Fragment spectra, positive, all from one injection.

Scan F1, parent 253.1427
93.0701, 139 [C7H9+ (loss of C7H12O4)]
95.0859, 246 [C7H11+ (loss of C7H10O4)]
119.0855, 252 [C9H11+ (loss of C5H10O4)]
131.0854, 137 [C10H11+ (loss of C4H10O4)]
161.0961, 138 [C11H13O+ (loss of C3H8O3)]
189.0905, 155 [C12H13O2+ (loss of C2H8O2)]
205.1216, 1000 [C13H17O2+ (loss of CH4O2)]
207.1007, 293 [C12H15O3+ (loss of C2H6O)]
217.1221, 413 [C14H17O2+ (loss of 2 H2O)]
235.1331, 245 [C14H19O3+ (loss of H2O)]
ID: Ion C14H21O4+, likely [M+H]+ of C14H20O4; structure open. RT 7.5 min.

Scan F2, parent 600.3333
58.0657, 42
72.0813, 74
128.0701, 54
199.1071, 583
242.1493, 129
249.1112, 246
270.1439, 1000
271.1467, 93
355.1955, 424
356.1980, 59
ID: No annotation. RT 7.5 min.

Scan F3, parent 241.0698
59.0496, 186 [C3H7O+ (loss of C8H6O5)]
103.0753, 206
111.0438, 217 [C6H7O2+ (loss of C5H6O4)]
125.0595, 494 [C7H9O2+ (loss of C4H4O4)]
147.0799, 696
149.0592, 674 [C9H9O2+ (loss of C2H4O4)]
153.0543, 1000 [C8H9O3+ (loss of C3H4O3)]
177.0905, 203
195.1006, 205
207.1014, 445
ID: Ion C11H13O6+, likely [M+H]+ of C11H12O6; structure open. RT 7.5 min.

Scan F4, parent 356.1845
73.0472, 45
114.0915, 45 [C6H12NO+]
161.0960, 148 [C11H13O+ (loss of C10H13NO3)]
249.1850, 137
279.1014, 60 [C18H15O3+ (loss of C3H11NO)]
294.1241, 1000 [C19H18O3+•]
295.0973, 53
295.1294, 129
310.1186, 548 [C19H18O4+•]
325.1411, 354
ID: The ion is C21H26NO4+. RT 7.5 min.

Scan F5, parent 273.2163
69.0704, 60 [C5H9+]
86.0967, 1000 [C5H12N+ (loss of C9H17NO3)]
149.0961, 61 [C10H13O+ (loss of C4H16N2O2)]
160.1327, 518 [C8H18NO2+ (loss of C6H11NO)]
193.0864, 62
211.0965, 50
239.0921, 61
245.0554, 99
246.0475, 167
256.0525, 57
ID: Ion C14H29N2O3+, likely [M+H]+ of C14H28N2O3; structure open. RT 7.6 min.

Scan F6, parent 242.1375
58.0658, 159
117.0698, 103 [C9H9+ (loss of C3H11NO4)]
119.0493, 91 [C8H7O+ (loss of C4H13NO3)]
119.0856, 119 [C9H11+ (loss of C3H9NO4)]
143.0856, 108 [C11H11+ (loss of CH9NO4)]
145.1012, 154 [C11H13+ (loss of CH7NO4)]
147.0801, 672 [C10H11O+ (loss of C2H9NO3)]
171.0800, 599 [C12H11O+ (loss of H9NO3)]
189.0905, 1000 [C12H13O2+ (loss of 2 H2O + NH3)]
207.1012, 389 [C12H15O3+ (loss of H2O + NH3)]
ID: Ion C12H20NO4+, likely [M+NH4]+ of C12H16O4; structure open. RT 7.6 min.
Chance of each structure for C12H16O4 [M+NH4]+: 11% 3-hydroxy-5-[2-(hydroxymethyl)phenyl]pentanoic acid, O=C(O)CC(O)CCc1ccccc1CO; 89% other

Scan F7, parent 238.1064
59.0496, 63 [C3H7O+ (loss of C9H9NO3)]
91.0545, 235 [C7H7+ (loss of C5H9NO4)]
104.0344, 72 [C3H6NO3+ (loss of C9H10O)]
105.0335, 195 [C7H5O+ (loss of C5H11NO3)]
117.0697, 1000 [C9H9+ (loss of C3H7NO4)]
134.0959, 105 [C9H12N+ (loss of C3H4O4)]
160.0753, 56 [C10H10NO+ (loss of C2H6O3)]
163.0747, 139 [C10H11O2+ (loss of C2H5NO2)]
178.0856, 478 [C10H12NO2+ (loss of C2H4O2)]
220.0960, 482 [C12H14NO3+ (loss of H2O)]
ID: Ion C12H16NO4+, likely [M+H]+ of C12H15NO4; structure open. RT 7.6 min.

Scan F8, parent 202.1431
81.0704, 78 [C6H9+ (loss of C4H11NO3)]
93.0702, 113 [C7H9+ (loss of C3H11NO3)]
95.0860, 85 [C7H11+ (loss of C3H9NO3)]
107.0855, 125 [C8H11+ (loss of C2H9NO3)]
121.1011, 652 [C9H13+ (loss of CH7NO3)]
123.1173, 65 [C9H15+ (loss of CH5NO3)]
139.1115, 327 [C9H15O+ (loss of CH5NO2)]
149.0957, 106 [C10H13O+ (loss of 2 H2O + NH3)]
167.1060, 432 [C10H15O2+ (loss of H2O + NH3)]
185.1168, 1000 [C10H17O3+ (loss of NH3)]
ID: Ion C10H20NO3+, likely [M+NH4]+ of C10H16O3; structure open. RT 7.6 min.

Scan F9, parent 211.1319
81.0702, 282 [C6H9+ (loss of C6H10O3)]
85.0651, 298 [C5H9O+ (loss of C7H10O2)]
99.0442, 542 [C5H7O2+ (loss of C7H12O)]
105.0335, 507 [C7H5O+ (loss of C5H14O2)]
105.0700, 289 [C8H9+ (loss of C4H10O3)]
119.0855, 287 [C9H11+ (loss of C3H8O3)]
133.1012, 343 [C10H13+ (loss of C2H6O3)]
149.0594, 1000 [C9H9O2+ (loss of C3H10O)]
175.1115, 355 [C12H15O+ (loss of 2 H2O)]
193.1208, 396
ID: The ion is C12H19O3+. RT 7.6 min.

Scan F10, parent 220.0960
81.0702, 132 [C6H9+ (loss of C6H5NO3)]
91.0544, 249 [C7H7+ (loss of C5H7NO3)]
95.0859, 130 [C7H11+ (loss of C5H3NO3)]
107.0859, 73 [C8H11+ (loss of C4H3NO3)]
117.0698, 1000 [C9H9+ (loss of C3H5NO3)]
119.0856, 75 [C9H11+ (loss of C3H3NO3)]
121.1012, 187 [C9H13+ (loss of C3HNO3)]
161.1319, 60
185.1176, 137
220.0957, 607 [C12H14NO3+ precursor]
ID: The ion is C12H14NO3+. RT 7.6 min.

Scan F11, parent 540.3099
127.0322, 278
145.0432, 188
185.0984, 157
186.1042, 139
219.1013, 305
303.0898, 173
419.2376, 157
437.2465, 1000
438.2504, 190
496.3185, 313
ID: Unassigned. RT 7.6 min.

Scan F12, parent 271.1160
60.0814, 198
81.0704, 260 [C6H9+ (loss of C7H10O6)]
95.0859, 212 [C7H11+ (loss of C6H8O6)]
119.0491, 1000 [C8H7O+ (loss of C5H12O5)]
127.0321, 363
163.0750, 239 [C10H11O2+ (loss of C3H8O4)]
185.0981, 253
186.1052, 330
189.0916, 195 [C12H13O2+ (loss of CH6O4)]
244.0522, 225
ID: The ion is C13H19O6+. Another ion of the same compound would help confirm this. RT 7.6 min.

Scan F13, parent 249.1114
131.0854, 158 [C10H11+ (loss of C4H6O4)]
159.0801, 376 [C11H11O+ (loss of C3H6O3)]
161.0956, 291 [C11H13O+ (loss of C3H4O3)]
177.0906, 183 [C11H13O2+ (loss of C3H4O2)]
179.0696, 130 [C10H11O3+ (loss of C4H6O)]
187.0750, 172 [C12H11O2+ (loss of C2H6O2)]
189.0905, 151 [C12H13O2+ (loss of C2H4O2)]
197.0809, 130 [C10H13O4+ (loss of C4H4)]
231.1013, 146 [C14H15O3+ (loss of H2O)]
249.1115, 1000 [C14H17O4+ precursor]
ID: The ion is C14H17O4+. RT 7.7 min.

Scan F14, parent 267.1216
98.9845, 124
159.0801, 178 [C11H11O+ (loss of C3H8O4)]
187.0749, 145 [C12H11O2+ (loss of C2H8O3)]
189.0900, 114 [C12H13O2+ (loss of C2H6O3)]
204.0775, 78
213.1110, 72 [C11H17O4+ (loss of C3H2O)]
221.1162, 67 [C13H17O3+ (loss of CH2O2)]
231.1020, 100 [C14H15O3+ (loss of 2 H2O)]
249.1114, 1000 [C14H17O4+ (loss of H2O)]
250.1153, 71
ID: Ion C14H19O5+, likely [M+H]+ of C14H18O5; structure open. RT 7.7 min.

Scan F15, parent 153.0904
69.0342, 357 [C4H5O+ (loss of C5H8O)]
73.0653, 736 [C4H9O+ (loss of C5H4O)]
83.0497, 383 [C5H7O+ (loss of C4H6O)]
93.0701, 630 [C7H9+ (loss of C2H4O2)]
107.0857, 1000 [C8H11+ (loss of CH2O2)]
111.0443, 627 [C6H7O2+ (loss of C3H6)]
125.0594, 356 [C7H9O2+ (loss of C2H4)]
135.0804, 459 [C9H11O+ (loss of H2O)]
135.1166, 426
153.0911, 647 [C9H13O2+ precursor]
ID: The ion is C9H13O2+. RT 7.7 min.

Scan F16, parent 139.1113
56.9654, 774
69.0704, 451 [C5H9+ (loss of C4H6O)]
79.0545, 319 [C6H7+ (loss of C3H8O)]
83.0494, 906 [C5H7O+ (loss of C4H8)]
93.0701, 771 [C7H9+ (loss of C2H6O)]
95.0856, 415 [C7H11+ (loss of C2H4O)]
97.0649, 355 [C6H9O+ (loss of C3H6)]
121.1009, 624 [C9H13+ (loss of H2O)]
122.0600, 366
139.1113, 1000 [C9H15O+ precursor]
ID: The ion is C9H15O+. RT 7.7 min.

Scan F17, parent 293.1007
79.0546, 156 [C6H7+]
107.0857, 151 [C8H11+ (loss of C7H6O6)]
137.0959, 276 [C9H13O+ (loss of C6H4O5)]
157.0491, 430 [C7H9O4+ (loss of C8H8O2)]
177.0543, 411 [C10H9O3+ (loss of C5H8O3)]
191.1423, 182
207.0647, 515 [C11H11O4+ (loss of C4H6O2)]
233.0801, 1000 [C13H13O4+ (loss of C2H4O2)]
249.0751, 246 [C13H13O5+ (loss of C2H4O)]
275.0901, 160 [C15H15O5+ (loss of H2O)]
ID: Ion C15H17O6+, likely [M+H]+ of C15H16O6; structure open. RT 7.8 min.

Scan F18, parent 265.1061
81.0704, 265 [C6H9+ (loss of C8H8O5)]
121.1008, 308 [C9H13+ (loss of C5H4O5)]
145.0644, 837 [C10H9O+ (loss of C4H8O4)]
173.0594, 1000 [C11H9O2+ (loss of C3H8O3)]
190.0623, 539 [C11H10O3+•]
193.0859, 392 [C11H13O3+ (loss of C3H4O2)]
201.1270, 366
205.0852, 648 [C12H13O3+ (loss of C2H4O2)]
217.0853, 552 [C13H13O3+ (loss of CH4O2)]
247.1328, 264
ID: The ion is C14H17O5+. RT 7.8 min.

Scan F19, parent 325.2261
84.0812, 85 [C5H10N+]
86.0968, 1000 [C5H12N+]
87.1001, 47
91.0546, 482 [C7H7+]
233.1644, 460 [C14H21N2O+ (loss of C7H8)]
234.1675, 63
276.0335, 40
325.2254, 123 [C21H29N2O+ precursor]
ID: The ion is C21H29N2O+. RT 7.8 min.

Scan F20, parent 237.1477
117.0699, 1000 [C9H9+ (loss of C5H12O3)]
145.1010, 387 [C11H13+ (loss of C3H8O3)]
161.1323, 368 [C12H17+ (loss of C2H4O3)]
163.0752, 387 [C10H11O2+ (loss of C4H10O)]
173.1322, 356 [C13H17+ (loss of CH2O2 + H2O)]
178.0866, 385
191.1065, 375 [C12H15O2+ (loss of C2H6O)]
201.1637, 362
219.1375, 415 [C14H19O2+ (loss of H2O)]
220.0964, 389
ID: Ion C14H21O3+, likely [M+H]+ of C14H20O3; structure open. RT 7.8 min.

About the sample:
Organisms in the study include: Bacteria, Fungi
Mass spectrometer: Q Exactive Plus
Setting: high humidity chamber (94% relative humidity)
Material: building material coupon swab
Data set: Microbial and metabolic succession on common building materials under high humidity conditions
Tags: metabolomics, built environment
Repository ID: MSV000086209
